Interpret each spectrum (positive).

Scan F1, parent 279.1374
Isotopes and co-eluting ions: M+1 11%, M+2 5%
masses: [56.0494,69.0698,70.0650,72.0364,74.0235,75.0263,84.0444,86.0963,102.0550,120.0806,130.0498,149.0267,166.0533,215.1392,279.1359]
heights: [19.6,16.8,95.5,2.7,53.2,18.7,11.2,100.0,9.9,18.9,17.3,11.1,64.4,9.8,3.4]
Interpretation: Ion C11H23N2O4S+, likely [M+H]+ of C11H22N2O4S; structure open. Likely class: Carboxylic acids and derivatives. Elutes at 7.9 min. Collision energy 50.
Candidates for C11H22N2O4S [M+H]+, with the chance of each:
0.32 Ile-Met(O), CCC(C)C(N)C(=O)NC(CC[S+](C)[O-])C(=O)O
0.09 CC(C)CC(N)C(=O)NC(CCS(C)=O)C(=O)O
0.59 none of these
Peak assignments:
56.0494: C3H6N+
69.0698: C5H9+
70.0650: C4H8N+
74.0235: C2H4NO2+
84.0444: C4H6NO+
86.0963: C5H12N+
102.0550: C4H8NO2+
120.0806: C8H10N+
130.0498: C5H8NO3+
149.0267: C5H9O3S+
166.0533: C5H12NO3S+
215.1392: C10H19N2O3+
279.1359: C11H23N2O4S+ precursor

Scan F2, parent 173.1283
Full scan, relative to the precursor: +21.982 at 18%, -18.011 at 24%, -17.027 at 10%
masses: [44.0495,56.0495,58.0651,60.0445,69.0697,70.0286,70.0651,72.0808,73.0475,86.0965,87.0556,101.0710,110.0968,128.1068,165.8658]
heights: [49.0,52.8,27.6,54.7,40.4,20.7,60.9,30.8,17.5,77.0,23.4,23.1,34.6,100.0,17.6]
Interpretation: Ion formula C8H17N2O2+; adduct and structure open. Elutes at 8.0 min. Collision energy 50.
Peak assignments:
44.0495: C2H6N+
56.0495: C3H6N+
58.0651: C3H8N+
60.0445: C2H6NO+
69.0697: C5H9+
70.0286: C3H4NO+
70.0651: C4H8N+
72.0808: C4H10N+
86.0965: C5H12N+
87.0556: C3H7N2O+
101.0710: C4H9N2O+
110.0968: C7H12N+
128.1068: C7H14NO+

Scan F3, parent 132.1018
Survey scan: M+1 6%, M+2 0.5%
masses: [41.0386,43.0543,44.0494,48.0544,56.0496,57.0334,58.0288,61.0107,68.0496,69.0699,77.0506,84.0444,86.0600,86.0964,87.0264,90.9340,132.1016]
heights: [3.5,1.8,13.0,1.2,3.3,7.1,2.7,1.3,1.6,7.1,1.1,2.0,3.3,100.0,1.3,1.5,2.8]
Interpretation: Formula C6H13NO2, ion [M+H]+. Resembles Leucine (CC(C)CC(N)C(=O)O) but not peak for peak; possibly an isomer. Could also be Norleucine (CCCCC(N)C(=O)O). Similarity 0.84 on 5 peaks. Elutes at 8.0 min. Collision energy 50.
Peak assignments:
41.0386: C3H5+
43.0543: C3H7+
44.0494: C2H6N+
69.0699: C5H9+
86.0964: C5H12N+
132.1016: C6H14NO2+ precursor

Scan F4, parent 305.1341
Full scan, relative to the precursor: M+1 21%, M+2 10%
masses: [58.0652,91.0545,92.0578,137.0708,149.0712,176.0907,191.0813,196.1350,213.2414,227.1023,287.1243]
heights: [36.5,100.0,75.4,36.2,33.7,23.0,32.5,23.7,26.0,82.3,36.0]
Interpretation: Ion C12H21N2O7+, likely [M+H]+ of C12H20N2O7; structure open. Likely class: Diazines. Elutes at 8.0 min. Collision energy 50.
Candidates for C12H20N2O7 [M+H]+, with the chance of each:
0.26 OCC(O)C(O)Cc1cncc(C(O)C(O)C(O)CO)n1
0.20 Deoxyfructosazine, OCC(O)C(O)Cc1cnc(C(O)C(O)C(O)CO)cn1
0.05 OCC(O)CC(O)c1cnc(C(O)C(O)C(O)CO)cn1
0.04 CC(O)C(O)C(O)c1cnc(C(O)C(O)C(O)CO)cn1
0.03 OCC(O)C(O)C(O)c1cnc(CCCC(O)(O)O)cn1
0.42 none of these
Peak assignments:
58.0652: C3H8N+
91.0545: C7H7+
137.0708: C7H9N2O+
149.0712: C8H9N2O+
176.0907: C7H14NO4+
191.0813: C10H11N2O2+
227.1023: C10H15N2O4+
287.1243: C12H19N2O6+

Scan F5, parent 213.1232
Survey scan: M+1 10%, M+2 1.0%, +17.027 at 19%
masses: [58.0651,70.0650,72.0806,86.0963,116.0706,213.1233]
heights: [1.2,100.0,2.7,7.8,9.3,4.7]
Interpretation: Ion formula C10H17N2O3+; adduct and structure open. Likely class: Carboxylic acids and derivatives. Possibly formed in the source. Elutes at 7.9 min. Collision energy 50.
Peak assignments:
70.0650: C4H8N+
86.0963: C5H12N+
116.0706: C5H10NO2+
213.1233: C10H17N2O3+ precursor

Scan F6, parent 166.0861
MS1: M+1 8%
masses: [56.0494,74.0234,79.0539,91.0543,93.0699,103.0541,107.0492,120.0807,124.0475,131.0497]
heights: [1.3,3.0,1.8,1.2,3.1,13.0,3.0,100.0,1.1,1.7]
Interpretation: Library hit: Phenylalanine; C9H11NO2; [M+H]+; NC(Cc1ccccc1)C(=O)O. Class: Organic acids and derivatives / Carboxylic acids and derivatives. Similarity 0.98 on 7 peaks. Elutes at 7.9 min. Collision energy 50.
Peak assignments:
79.0539: C6H7+
91.0543: C7H7+
93.0699: C7H9+
103.0541: C8H7+
107.0492: C7H7O+
120.0807: C8H10N+
131.0497: C9H7O+

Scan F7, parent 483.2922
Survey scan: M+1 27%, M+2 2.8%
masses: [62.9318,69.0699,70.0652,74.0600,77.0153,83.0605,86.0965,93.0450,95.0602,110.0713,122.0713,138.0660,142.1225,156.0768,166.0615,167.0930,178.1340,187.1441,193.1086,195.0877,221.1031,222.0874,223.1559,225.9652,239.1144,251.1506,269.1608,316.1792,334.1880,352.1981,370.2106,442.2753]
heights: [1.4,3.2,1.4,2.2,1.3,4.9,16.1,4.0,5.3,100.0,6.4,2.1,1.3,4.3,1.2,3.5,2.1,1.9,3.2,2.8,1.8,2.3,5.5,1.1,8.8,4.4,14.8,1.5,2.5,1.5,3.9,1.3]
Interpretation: Ion C22H39N6O6+, likely [M+H]+ of C22H38N6O6; structure open. Likely class: Polypeptides. Elutes at 7.9 min. Collision energy 50.
Peak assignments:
83.0605: C4H7N2+
86.0965: C5H12N+
95.0602: C5H7N2+
110.0713: C5H8N3+
122.0713: C6H8N3+
156.0768: C6H10N3O2+
223.1559: C11H19N4O+
239.1144: C10H15N4O3+
251.1506: C12H19N4O2+
269.1608: C12H21N4O3+

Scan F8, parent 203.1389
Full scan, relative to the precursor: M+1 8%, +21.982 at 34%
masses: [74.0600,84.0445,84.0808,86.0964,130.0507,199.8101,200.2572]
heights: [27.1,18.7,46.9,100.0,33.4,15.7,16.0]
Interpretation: Ion C9H19N2O3+, likely [M+H]+ of C9H18N2O3; structure open. Likely class: Carboxylic acids and derivatives. Elutes at 8.0 min. Collision energy 50.
Peak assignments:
74.0600: C3H8NO+
84.0445: C4H6NO+
84.0808: C5H10N+
86.0964: C5H12N+
130.0507: C5H8NO3+

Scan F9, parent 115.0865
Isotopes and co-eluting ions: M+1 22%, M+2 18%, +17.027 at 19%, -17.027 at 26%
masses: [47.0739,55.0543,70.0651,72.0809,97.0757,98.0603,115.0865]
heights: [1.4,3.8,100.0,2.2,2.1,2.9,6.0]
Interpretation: Unknown. Elutes at 8.0 min. Collision energy 50.

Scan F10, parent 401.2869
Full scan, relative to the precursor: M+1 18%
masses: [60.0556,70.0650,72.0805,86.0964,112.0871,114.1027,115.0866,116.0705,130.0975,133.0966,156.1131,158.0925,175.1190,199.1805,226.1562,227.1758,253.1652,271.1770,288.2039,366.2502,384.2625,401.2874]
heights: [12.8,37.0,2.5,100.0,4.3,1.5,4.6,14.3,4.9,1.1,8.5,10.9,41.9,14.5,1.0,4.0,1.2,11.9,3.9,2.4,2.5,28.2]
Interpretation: [M+H]+ of C18H36N6O4: isoleucylleucylarginine, CCC(C)C(N)C(=O)NC(CC(C)C)C(=O)NC(CCCN=C(N)N)C(=O)O, or an isomer much like it. Elutes at 8.0 min. Collision energy 50.
Candidates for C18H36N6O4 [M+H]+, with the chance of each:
0.30 leucylleucylarginine, CC(C)CC(N)C(=O)NC(CC(C)C)C(=O)NC(CCCN=C(N)N)C(=O)O
0.04 isoleucylleucylarginine, CCC(C)C(N)C(=O)NC(CC(C)C)C(=O)NC(CCCN=C(N)N)C(=O)O
0.03 leucylisoleucylarginine, CCC(C)C(NC(=O)C(N)CC(C)C)C(=O)NC(CCCN=C(N)N)C(=O)O
0.63 none of these
Peak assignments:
70.0650: C4H8N+
86.0964: C5H12N+
112.0871: C5H10N3+
115.0866: C5H11N2O+
116.0705: C5H10NO2+
130.0975: C5H12N3O+
156.1131: C7H14N3O+
158.0925: C6H12N3O2+
175.1190: C6H15N4O2+
199.1805: C11H23N2O+
227.1758: C12H23N2O2+
271.1770: C12H23N4O3+
401.2874: C18H37N6O4+ precursor

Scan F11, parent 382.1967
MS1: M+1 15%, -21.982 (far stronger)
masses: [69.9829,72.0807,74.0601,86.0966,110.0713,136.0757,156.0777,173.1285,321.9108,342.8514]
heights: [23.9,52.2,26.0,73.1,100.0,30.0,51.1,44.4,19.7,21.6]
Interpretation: Ion C18H28N3O6+, likely [M+H]+ of C18H27N3O6; structure open. Elutes at 8.0 min. Collision energy 50.
Peak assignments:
72.0807: C4H10N+
74.0601: C3H8NO+
86.0966: C5H12N+
110.0713: C5H8N3+
136.0757: C8H10NO+
173.1285: C8H17N2O2+

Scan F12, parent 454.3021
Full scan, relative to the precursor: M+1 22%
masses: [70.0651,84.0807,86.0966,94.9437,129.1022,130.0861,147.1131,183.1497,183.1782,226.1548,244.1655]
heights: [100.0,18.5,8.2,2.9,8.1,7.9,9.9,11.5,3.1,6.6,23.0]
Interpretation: Ion formula C22H40N5O5+; adduct and structure open. Elutes at 8.0 min. Collision energy 50.
Peak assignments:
70.0651: C4H8N+
84.0807: C5H10N+
86.0966: C5H12N+
129.1022: C6H13N2O+
130.0861: C6H12NO2+
147.1131: C6H15N2O2+
183.1497: C10H19N2O+
226.1548: C11H20N3O2+
244.1655: C11H22N3O3+

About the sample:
Source: Escherichia coli
Instrument: Thermo Orbitrap Exploris 240
Sample: material: culture supernatant; strain: clinical isolate; time: 4 h; dose: 4x MIC
Data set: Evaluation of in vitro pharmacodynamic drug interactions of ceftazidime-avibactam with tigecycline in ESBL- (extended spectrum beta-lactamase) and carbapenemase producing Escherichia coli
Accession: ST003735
